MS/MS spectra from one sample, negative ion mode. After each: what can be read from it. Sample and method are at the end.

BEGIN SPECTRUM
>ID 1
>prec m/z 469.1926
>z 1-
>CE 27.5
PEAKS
(59.0138, 775) "C2H3O2-"
(61.9882, 70)
(71.0138, 717) "C3H3O2-"
(73.0295, 146) "C3H5O2-"
(85.0293, 107) "C4H5O2-"
(89.0245, 999) "C3H5O3-"
(101.0244, 499) "C4H5O3-"
(113.0244, 138) "C5H5O3-"
(119.0347, 89) "C4H7O4-"
(131.0351, 304) "C5H7O4-"
(149.0456, 913) "C5H9O5-"
(191.0559, 152) "C7H11O6-"
(283.0490, 76)
(409.1711, 147)
END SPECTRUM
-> Ion formula C19H33O13-; adduct and structure open. (p = 0.99).

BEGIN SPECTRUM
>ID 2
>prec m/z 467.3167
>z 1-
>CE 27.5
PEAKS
(61.9883, 25)
(287.2017, 21)
(391.2646, 57) "C27H35O2- loss of C3H8O2"
(405.2777, 26)
(407.2962, 36) "C28H39O2- loss of C2H4O2"
(421.3110, 829) "C29H41O2- loss of CH2O2"
(422.3140, 150)
(423.3264, 46)
(437.3054, 22)
(467.3166, 999) "precursor"
END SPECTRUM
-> Ion formula C30H43O4-; adduct and structure open. Likely class: Prenol lipids. (p = 1.00).

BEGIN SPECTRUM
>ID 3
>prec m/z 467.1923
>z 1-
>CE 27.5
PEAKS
(59.0138, 178) "C2H3O2-"
(109.0297, 163) "C6H5O2-"
(125.0609, 238) "C7H9O2-"
(139.0767, 426) "C8H11O2-"
(151.0765, 897) "C9H11O2-"
(152.0847, 440) "C9H12O2-•"
(163.0769, 186) "C10H11O2-"
(201.1286, 377) "C14H17O-"
(203.1084, 212) "C13H15O2-"
(204.1154, 490) "C13H16O2-•"
(219.1391, 912) "C14H19O2-"
(245.1177, 211)
(263.1288, 999) "C15H19O4-"
(287.1288, 229) "C17H19O4- loss of C6H12O6"
END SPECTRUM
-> Ion formula C23H31O10-; adduct and structure open. Likely class: Prenol lipids. (p = 1.00).

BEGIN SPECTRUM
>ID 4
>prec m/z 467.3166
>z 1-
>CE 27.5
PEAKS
(53.0312, 6)
(71.0502, 12) "C4H7O-"
(78.9594, 8)
(83.0505, 6) "C5H7O-"
(162.8932, 7)
(318.3678, 7)
(337.0917, 7)
(338.1875, 7)
(407.2952, 12)
(423.3293, 12)
(441.7780, 7)
(449.3061, 117) "C30H41O3- loss of H2O"
(450.3094, 20)
(467.3166, 999) "precursor"
END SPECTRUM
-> Ion formula C30H43O4-; adduct and structure open. (p = 0.99).

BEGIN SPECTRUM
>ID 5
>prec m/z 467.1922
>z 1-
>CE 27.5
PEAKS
(59.0138, 168) "C2H3O2-"
(97.0293, 150) "C5H5O2-"
(125.0608, 263) "C7H9O2-"
(138.0688, 155) "C8H10O2-•"
(139.0767, 365) "C8H11O2-"
(151.0764, 825) "C9H11O2-"
(152.0846, 351) "C9H12O2-•"
(153.0927, 179) "C9H13O2-"
(201.1284, 328) "C14H17O-"
(203.1070, 157)
(204.1154, 427) "C13H16O2-•"
(219.1389, 782) "C14H19O2-"
(245.1179, 251)
(263.1287, 999) "C15H19O4-"
END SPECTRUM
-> Ion formula C23H31O10-; adduct and structure open. Likely class: Prenol lipids. (p = 1.00).

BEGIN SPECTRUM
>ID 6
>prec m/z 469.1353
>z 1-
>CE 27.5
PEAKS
(59.0138, 97) "C2H3O2-"
(71.0139, 60) "C3H3O2-"
(108.0218, 607) "C6H4O2-•"
(109.0296, 366) "C6H5O2-"
(109.0659, 97) "C7H9O-"
(116.9286, 117)
(127.0766, 107) "C7H11O2-"
(135.0453, 71) "C8H7O2-"
(137.0245, 88) "C7H5O3-"
(145.0295, 61) "C9H5O2-"
(152.0116, 698) "C7H4O4-•"
(153.0195, 238) "C7H5O4-"
(451.1237, 67)
(469.1340, 999) "precursor"
END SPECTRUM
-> C21H25O12-; most likely C21H26O12 as [M-H]-. No structure assigned. (p = 0.77).

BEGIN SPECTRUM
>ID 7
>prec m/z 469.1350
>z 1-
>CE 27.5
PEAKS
(57.0345, 156) "C3H5O-"
(59.0139, 37)
(99.0452, 49) "C5H7O2-"
(101.0244, 55) "C4H5O3-"
(119.0503, 939) "C8H7O-"
(120.0538, 40)
(125.0245, 43) "C6H5O3-"
(126.9051, 21)
(161.0243, 30)
(163.0401, 999) "C9H7O3-"
(164.0435, 41)
(187.0762, 22)
(325.0932, 82) "C15H17O8- loss of C6H8O4"
(469.1282, 39)
END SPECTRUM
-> C21H25O12-; most likely C21H26O12 as [M-H]-. No structure assigned. (p = 1.00).
Candidates for C21H26O12 [M-H]-, with the chance of each: 0.20 CC(O)(CC(=O)O)CC(=O)OCC1OC(Oc2ccc(C=CC(=O)O)cc2)C(O)C(O)C1O (in silico); 0.80 none of these

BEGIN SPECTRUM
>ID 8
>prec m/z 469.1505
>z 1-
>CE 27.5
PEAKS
(72.9931, 687) "C2HO3-"
(160.0166, 130)
(172.0529, 109) "C11H8O2-•"
(173.0607, 167) "C11H9O2-"
(174.0687, 83)
(175.0401, 200) "C10H7O3-"
(187.0764, 999) "C12H11O2-"
(202.0635, 188) "C12H10O3-•"
(203.1072, 83)
(213.0920, 93) "C14H13O2-"
(219.1027, 174) "C13H15O3-"
(231.1026, 485) "C14H15O3-"
(275.0928, 210) "C15H15O5- loss of C10H10O4"
(293.1032, 808) "C15H17O6- loss of C10H8O3"
END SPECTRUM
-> C25H25O9-; most likely C25H26O9 as [M-H]-. No structure assigned. (p = 0.99).

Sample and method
Study organism: Perilla frutescens
Acquired on: Q Exactive
Title: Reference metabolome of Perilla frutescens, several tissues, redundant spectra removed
